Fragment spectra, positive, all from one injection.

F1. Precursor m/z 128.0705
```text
86.0601[100] (C4H8NO+ (C2H2O lost));
128.0706[23] (precursor);
83.0604[21];
82.0652[18] (C5H8N+ (CH2O2 lost));
93.0698[17];
110.0963[14];
100.0756[13] (C5H10NO+ (CO lost));
84.0808[7] (C5H10N+ (CO2 lost));
110.0600[7] (C6H8NO+ (H2O lost));
109.0283[6];
81.0336[6] (C5H5O+ (CH5NO lost));
69.0337[5] (C4H5O+ (C2H5NO lost))
```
The ion is C6H10NO2+. May be an in-source fragment. RT 0.4 min.

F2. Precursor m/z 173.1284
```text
114.0913[100] (C6H12NO+ (C2H5NO lost));
131.1178[49] (C6H15N2O+ (C2H2O lost));
72.0810[18] (C4H10N+);
86.0965[12] (C5H12N+ (C3H5NO2 lost));
173.1279[11] (precursor);
156.1019[9] (C8H14NO2+ (NH3 lost));
154.0862[8];
114.0549[8] (C5H8NO2+ (C3H9N lost));
116.0706[7] (C5H10NO2+ (C3H7N lost));
84.0808[7] (C5H10N+ (C3H7NO2 lost));
70.0654[7] (C4H8N+);
100.0756[6] (C5H10NO+ (C3H7NO lost));
112.0756[6] (C6H10NO+ (C2H7NO lost));
156.1383[6];
72.0446[5] (C3H6NO+);
113.1072[5] (C6H13N2+ (C2H4O2 lost));
126.0913[5] (C7H12NO+ (CH5NO lost));
113.0596[5] (C6H9O2+ (C2H8N2 lost));
128.1069[4] (C7H14NO+ (CH3NO lost));
130.0861[4] (C6H12NO2+ (C2H5N lost));
128.1432[4]
```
The ion is C8H17N2O2+. Class: Carboxylic acids and derivatives. RT 0.5 min.

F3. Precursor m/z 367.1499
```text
230.0810[100] (C13H12NO3+);
229.0970[64] (C13H13N2O2+);
144.0807[57] (C10H10N+);
188.0704[50] (C11H10NO2+);
156.0808[48] (C11H10N+);
247.1075[47];
202.0860[42] (C12H12NO2+);
184.0756[35] (C12H10NO+);
170.0599[31] (C11H8NO+);
332.1120[25] (C17H18NO6+ (H2O + NH3 lost));
367.1499[24] (precursor);
258.1120[21] (C15H16NO3+);
130.0650[19] (C9H8N+);
168.0807[19] (C12H10N+);
254.1608[18];
182.0599[16] (C12H8NO+);
254.0810[16];
160.0756[14] (C10H10NO+);
205.0971[13];
350.1226[12];
212.0705[12];
85.0284[11] (C4H5O2+);
146.0600[11] (C9H8NO+);
276.1227[10] (C15H18NO4+ (C2H5NO3 lost));
314.1009[10] (C17H16NO5+ (2 H2O + NH3 lost));
132.0807[9] (C9H10N+);
331.1281[9];
296.0911[9]
```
Level 3: C17H22N2O7 | [M+H]+ | 1-beta-D-Glucopyranosyl-L-tryptophan or isomer | c1(CC(N)C(=O)O)cn(C2OC(CO)C(O)C(O)C2O)c2ccccc12. Compound class: Nucleoside and nucleotide analogues. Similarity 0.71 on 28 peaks. RT 0.4 min.

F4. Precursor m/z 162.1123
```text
162.1124[100] (precursor);
103.0389[29] (C4H7O3+ (C3H9N lost));
60.0812[22] (C3H10N+);
102.0912[7] (C5H12NO+ (C2H4O2 lost));
85.0284[7] (C4H5O2+ (C3H11NO lost));
97.0284[4];
144.0655[3];
84.0808[1] (C5H10N+ (C2H6O3 lost));
69.0337[1] (C4H5O+ (C3H11NO2 lost));
127.0387[1]
```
The ion is C7H16NO3+. RT 0.3 min.

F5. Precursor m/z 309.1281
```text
273.1077[100] (C11H17N2O6+ (2 H2O lost));
130.0498[97] (C5H8NO3+);
225.0872[83] (C10H13N2O4+ (CH8O4 lost));
84.0808[74] (C5H10N+);
208.0603[74] (C10H10NO4+);
128.0705[51] (C6H10NO2+);
97.0283[46] (C5H5O2+);
225.1225[45];
291.1181[33] (C11H19N2O7+ (H2O lost));
130.0862[33] (C6H12NO2+);
86.0964[30] (C5H12N+);
159.1127[30] (C7H15N2O2+);
81.0336[28] (C5H5O+);
142.0862[26] (C7H12NO2+);
147.0763[24] (C5H11N2O3+);
84.0444[23] (C4H6NO+);
273.1433[21];
98.0964[19] (C6H12N+);
256.0815[16] (C11H14NO6+ (2 H2O + NH3 lost));
238.0706[14] (C11H12NO5+ (H9NO3 lost));
291.1545[14];
110.0600[14] (C6H8NO+);
144.0655[13] (C6H10NO3+);
86.0600[13] (C4H8NO+);
114.0662[12];
192.0652[12] (C10H10NO3+);
237.0872[12] (C11H13N2O4+ (H8O4 lost));
111.0439[11] (C6H7O2+)
```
C11H21N2O8+; most likely C11H20N2O8 as [M+H]+. No structure assigned. Class: Carboxylic acids and derivatives. RT 0.4 min.
Chance of each structure for C11H20N2O8 [M+H]+: NC(=O)CCC(NCC(=O)C(O)C(O)C(O)CO)C(=O)O: 45% | NC(=O)CCC(NC(C=O)C(O)C(O)C(O)CO)C(=O)O (in silico): 3% | none of these: 52%

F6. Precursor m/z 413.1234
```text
136.0617[100] (C5H6N5+);
97.0284[25] (C5H5O2+);
130.0498[11] (C5H8NO3+);
162.0219[7] (C5H8NO3S+);
200.0374[5] (C8H10NO3S+);
218.0482[4] (C8H12NO4S+)
```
C15H21N6O6S+; most likely C15H20N6O6S as [M+H]+. No structure assigned. Class: 5'-deoxyribonucleosides. RT 0.5 min.
Chance of each structure for C15H20N6O6S [M+H]+: CC(=O)NC(CSCC1OC(n2cnc3c(N)ncnc32)C(O)C1O)C(=O)O (in silico): 22% | none of these: 78%

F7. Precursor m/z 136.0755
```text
91.0542[100] (C7H7+ (CH3NO lost));
136.0755[76] (precursor);
119.0490[60] (C8H7O+ (NH3 lost));
118.0650[5] (C8H8N+ (H2O lost));
92.0574[4]
```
The ion is C8H10NO+. May be an in-source fragment. RT 0.4 min.

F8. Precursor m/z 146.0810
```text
86.0600[100] (C4H8NO+ from *CCNC(C)=O);
104.0705[11] (C4H10NO2+ (C2H2O lost));
87.0440[10] (C4H7O2+ from *CCCC(=O)O);
61.0110[9];
119.0160[7]
```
[M+H]+, C6H11NO3, CC(=O)NCCCC(=O)O, 4-acetamidobutanoate [level 2]. Belongs to Carboxylic acids and derivatives. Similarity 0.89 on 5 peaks. RT 0.4 min.

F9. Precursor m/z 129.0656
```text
83.0604[100] (C4H7N2+ (CH2O2 lost));
129.0657[34] (precursor);
84.0808[18]
```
The ion is C5H9N2O2+. Class: Carboxylic acids and derivatives. RT 0.3 min.
Chance of each structure: Glutamine, NC(=O)CCC(N)C(=O)O as [M+H-H2O]+: 30% | 2-Amino-4-cyanobutanoic acid, N#CCCC(N)C(=O)O as [M+H]+: 17% | 5-amino-3,4-dihydro-2H-pyrrole-2-carboxylic acid, NC1=NC(C(=O)O)CC1 as [M+H]+: 6% | none of these: 47%

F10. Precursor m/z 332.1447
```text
114.0661[100] (C4H8N3O+);
109.0759[45] (C6H9N2+);
204.1131[43] (C11H14N3O+);
252.1339[35] (C12H18N3O3+ (CH4O4 lost));
170.0923[20] (C7H12N3O2+);
124.0868[20] (C6H10N3+);
332.1443[18] (precursor);
270.1443[14] (C12H20N3O4+ (CH2O3 lost));
234.1236[11] (C12H16N3O2+ (CH6O5 lost));
97.0760[11] (C5H9N2+);
81.0335[9] (C5H5O+);
314.1320[9];
138.1025[8] (C7H12N3+);
95.0603[7] (C5H7N2+);
194.0923[7] (C9H12N3O2+);
126.1024[7] (C6H12N3+);
168.1130[6] (C8H14N3O+);
216.1133[6] (C12H14N3O+);
115.0695[6];
152.0706[6] (C8H10NO2+);
108.0807[6] (C7H10N+);
296.1231[5] (C13H18N3O5+ (2 H2O lost));
125.0708[5] (C6H9N2O+);
123.0790[4]
```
C13H22N3O7+; most likely C13H21N3O7 as [M+H]+. No structure assigned. RT 0.3 min.
Chance of each structure for C13H21N3O7 [M+H]+: Cn1cnc(CC(NCC2(O)OC(CO)C(O)C2O)C(=O)O)c1 (in silico): 7% | Cn1cnc(CC(NCC(=O)C(O)C(O)C(O)CO)C(=O)O)c1 (in silico): 4% | none of these: 89%

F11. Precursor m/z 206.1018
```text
85.0284[100] (C4H5O2+);
80.9479[70];
86.0317[60];
132.1019[44] (C6H14NO2+ (C2H2O3 lost));
147.0249[38];
188.0917[32] (C8H14NO4+ (H2O lost));
206.1023[31] (precursor);
60.0811[28] (C3H10N+);
86.0602[27] (C4H8NO+);
130.1227[24];
128.0705[23] (C6H10NO2+ (C2H6O3 lost));
97.0283[20] (C5H5O2+);
74.0603[20] (C3H8NO+);
100.0757[17] (C5H10NO+);
146.0810[14] (C6H12NO3+ (C2H4O2 lost));
146.0529[13];
158.0810[12] (C7H12NO3+ (CH4O2 lost));
161.0522[11];
144.0656[11] (C6H10NO3+ (C2H6O2 lost));
87.0328[10];
165.0357[10];
179.0626[8];
145.0490[7] (C6H9O4+ (C2H7NO lost));
61.0845[7];
62.0603[7] (C2H8NO+);
126.0550[7] (C6H8NO2+ (C2H8O3 lost));
163.0027[7];
164.9302[4]
```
The ion is C8H16NO5+. RT 0.3 min.

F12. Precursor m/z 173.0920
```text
116.0705[100] (C5H10NO2+ (C2H3NO lost));
114.0549[77] (C5H8NO2+ (C2H5NO lost));
70.0654[67] (C4H8N+);
87.0440[37] (C4H7O2+ (C3H6N2O lost));
173.0916[22] (precursor);
71.0606[22] (C3H7N2+);
104.0705[19] (C4H10NO2+ (C3H3NO lost));
128.1069[12];
86.0600[12] (C4H8NO+ (C3H5NO2 lost));
127.0865[10] (C6H11N2O+ (CH2O2 lost));
114.0912[10] (C6H12NO+ (CHNO2 lost));
57.0451[8] (C2H5N2+);
86.0964[8] (C5H12N+ (C2HNO3 lost));
88.0869[7];
156.1131[6];
84.0808[5] (C5H10N+ (C2H3NO3 lost));
156.1016[5];
128.0707[4] (C6H10NO2+ (CH3NO lost));
126.0913[4];
84.0444[4] (C4H6NO+ (C3H7NO2 lost))
```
The ion is C7H13N2O3+. Class: Carboxylic acids and derivatives. May be an in-source fragment. RT 0.3 min.

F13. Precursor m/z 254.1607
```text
195.1126[100] (C10H15N2O2+ (CH5N3 lost));
254.1608[82] (precursor);
194.1287[14] (C10H16N3O+ (CH4N2O lost));
167.1177[7] (C9H15N2O+ (C2H5N3O lost));
237.1344[5] (C11H17N4O2+ (NH3 lost));
196.1161[5]
```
The ion is C11H20N5O2+. Class: Carboxylic acids and derivatives. RT 0.4 min.

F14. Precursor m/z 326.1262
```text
147.0473[100] (C6H11O2S+);
308.1152[27] (C12H22NO6S+ (H2O lost));
119.0160[21] (C4H7O2S+);
87.0440[8] (C4H7O2+);
326.1260[8] (precursor);
61.0110[7] (C2H5S+);
242.0843[7] (C11H16NO3S+ (CH8O4 lost));
290.1049[7] (C12H20NO5S+ (2 H2O lost))
```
C12H24NO7S+; most likely C12H23NO7S as [M+H]+. No structure assigned. RT 0.4 min.

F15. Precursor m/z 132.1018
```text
132.1018[100] (precursor);
90.0549[65] (C3H8NO2+ (C3H6 lost));
114.0912[19] (C6H12NO+ (H2O lost));
87.0440[14] (C4H7O2+ (C2H7N lost));
86.0964[11] (C5H12N+ (CH2O2 lost));
58.0655[10] (C3H8N+ (C3H6O2 lost));
59.0733[10];
72.0810[7] (C4H10N+ (C2H4O2 lost));
61.0400[5];
86.0600[5] (C4H8NO+ (C2H6O lost));
72.0446[3] (C3H6NO+ (C3H8O lost));
87.0552[3]
```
The ion is C6H14NO2+. RT 0.3 min.

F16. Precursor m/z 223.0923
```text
61.0400[100];
97.0283[18] (C5H5O2+);
144.0654[17] (C6H10NO3+ (CH5NO3 lost));
60.0448[16] (C2H6NO+);
85.0284[14] (C4H5O2+);
206.1021[6];
127.0387[4] (C6H7O3+ (CH8N2O3 lost))
```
C7H15N2O6+; most likely C7H14N2O6 as [M+H]+. No structure assigned. Class: Organooxygen compounds. RT 0.3 min.
Chance of each structure for C7H14N2O6 [M+H]+: NC(=O)NC1OC(CO)C(O)C(O)C1O: 50% | NC(=O)NC1OC(C(O)CO)C(O)C1O (in silico): 4% | none of these: 46%

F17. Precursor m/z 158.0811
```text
98.0599[100] (C5H8NO+ (C2H4O2 lost));
140.0704[53] (C7H10NO2+ (H2O lost));
70.0654[32] (C4H8N+ (C3H4O3 lost));
112.0756[26] (C6H10NO+ (CH2O2 lost));
158.0811[16] (precursor);
114.0661[11];
116.0705[11] (C5H10NO2+ (C2H2O lost));
61.0400[5];
111.0552[5]
```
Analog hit: Alaremycin 2 | CC(=O)NC(C)C(=O)CCC(=O)O | [M+H]+ | delta -30.0106 | -CH2O. Formula C7H11NO3, [M+H]+. The formula is firmer than the structure. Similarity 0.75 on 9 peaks. RT 0.5 min.

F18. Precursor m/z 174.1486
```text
174.1485[100] (precursor);
114.0913[85] (C6H12NO+ (C3H8O lost));
131.1178[40];
72.0810[21] (C4H10N+);
60.0812[21] (C3H10N+);
84.0808[20] (C5H10N+ (C4H10O2 lost));
114.0549[18];
156.1019[17];
87.0440[17] (C4H7O2+ (C5H13N lost));
86.0965[16] (C5H12N+ (C4H8O2 lost));
128.1432[16] (C8H18N+ (CH2O2 lost));
130.0862[14] (C6H12NO2+ (C3H8 lost));
70.0653[12] (C4H8N+);
98.0600[12];
115.0946[11];
71.0606[10];
112.0756[9] (C6H10NO+ (C3H10O lost));
104.0705[8] (C4H10NO2+ (C5H10 lost));
89.9636[8];
139.0753[8];
58.0656[7] (C3H8N+);
128.1069[7] (C7H14NO+ (C2H6O lost));
86.0601[7] (C4H8NO+ (C5H12O lost));
100.0756[7] (C5H10NO+ (C4H10O lost));
57.0452[7];
116.0705[7] (C5H10NO2+ (C4H10 lost));
156.1381[6] (C9H18NO+ (H2O lost));
128.0706[6]
```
The ion is C9H20NO2+. RT 0.5 min.

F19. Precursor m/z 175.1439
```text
84.0808[100] (C5H10N+ (C3H9NO2 lost));
130.0863[76] (C6H12NO2+ (C2H7N lost));
175.1438[40] (precursor);
130.1225[17] (C7H16NO+ (CH3NO lost));
70.0654[17] (C4H8N+);
130.0972[13];
60.0560[11];
116.0705[10];
61.0400[8];
115.0389[6];
97.0284[5];
132.0209[4]
```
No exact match. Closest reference: N-Methyllysine, CNCCCCC(N)C(=O)O ([M+H]+ 161.1285), shifted by +14.0157 (+CH2). So [M+H]+ of C8H18N2O2. The formula is firmer than the structure. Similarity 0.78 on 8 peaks. RT 0.3 min.

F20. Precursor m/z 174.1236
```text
174.1237[100] (precursor);
87.0441[22] (C4H7O2+ (C3H9N3 lost));
71.0606[14] (C3H7N2+);
104.0705[12] (C4H10NO2+ (C3H6N2 lost));
57.0452[8] (C2H5N2+);
114.0549[7] (C5H8NO2+ (C2H8N2 lost));
86.0601[6] (C4H8NO+ (C3H8N2O lost));
143.0814[4] (C6H11N2O2+ (CH5N lost));
88.0869[3] (C3H10N3+ (C4H6O2 lost));
70.0654[3] (C4H8N+);
116.0705[3] (C5H10NO2+ (C2H6N2 lost));
128.1068[2];
125.0709[2] (C6H9N2O+ (CH7NO lost));
86.0964[1] (C5H12N+ (C2H4N2O2 lost));
84.0809[1] (C5H10N+ (C2H6N2O2 lost));
128.0705[1] (C6H10NO2+ (CH6N2 lost));
156.1134[1] (C7H14N3O+ (H2O lost));
130.0864[1] (C6H12NO2+ (CH4N2 lost))
```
C7H16N3O2+; most likely C7H15N3O2 as [M+H]+. No structure assigned. Class: Carboxylic acids and derivatives. RT 0.4 min.
Chance of each structure for C7H15N3O2 [M+H]+: CN=C(NC)NCCCC(=O)O (in silico): 22% | none of these: 78%

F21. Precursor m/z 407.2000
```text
323.1595[100] (C16H23N2O5+ (CH8O4 lost));
371.1814[95] (C17H27N2O7+ (2 H2O lost));
230.1385[90] (C11H20NO4+);
132.0654[40] (C5H10NO3+);
164.1068[32] (C10H14NO+);
389.1917[23] (C17H29N2O8+ (H2O lost));
245.1494[18] (C11H21N2O4+);
212.1279[18] (C11H18NO3+);
86.0964[16] (C5H12N+);
107.0491[15] (C7H7O+);
324.1627[10];
194.1173[9] (C11H16NO2+);
353.1711[8] (C17H25N2O6+ (3 H2O lost));
372.1846[8];
186.0753[8] (C8H12NO4+);
407.2014[7] (precursor);
258.0973[6] (C11H16NO6+);
147.0475[6];
128.1072[6] (C7H14NO+);
144.0655[6] (C6H10NO3+);
231.1423[6];
138.0549[6] (C7H8NO2+);
210.0765[5] (C10H12NO4+);
227.1035[5];
286.0714[5];
126.0548[5] (C6H8NO2+);
248.1490[5] (C11H22NO5+);
276.1429[5] (C12H22NO6+)
```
C17H31N2O9+; most likely C17H30N2O9 as [M+H]+. No structure assigned. Class: Carboxylic acids and derivatives. RT 0.4 min.

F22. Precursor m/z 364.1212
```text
143.0314[100] (C4H8NaO4+);
364.1213[83] (precursor);
244.0788[38] (C8H15NNaO6+);
124.0368[10] (C4H7NNaO2+);
245.0740[9]
```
C12H23NNaO10+; most likely C12H23NO10 as [M+Na]+. No structure assigned. RT 0.3 min.

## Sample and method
Source: Homo sapiens
Instrument: Q Exactive
Preparation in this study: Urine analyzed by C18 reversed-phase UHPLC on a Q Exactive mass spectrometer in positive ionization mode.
Material: urine
Clinical group: type 1 diabetes
Method: C18 RP-UHPLC positive mode, Q Exactive
Dataset: SEED Grants - - Urine
